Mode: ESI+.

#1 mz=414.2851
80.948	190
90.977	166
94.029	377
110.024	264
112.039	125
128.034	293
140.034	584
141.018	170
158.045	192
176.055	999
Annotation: C22H40NO6+; most likely C22H39NO6 as [M+H]+. No structure assigned. RT 439 s.

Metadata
Source given for the study: food metagenome
Mass spectrometer: maXis
Run details: extract: ethanol; material: food and beverage; method: C18 RP-UHPLC, Bruker maXis Impact Q-TOF, positive mode LC-MS/MS
Title: Global Foodomics dataset 3500
Keywords: food
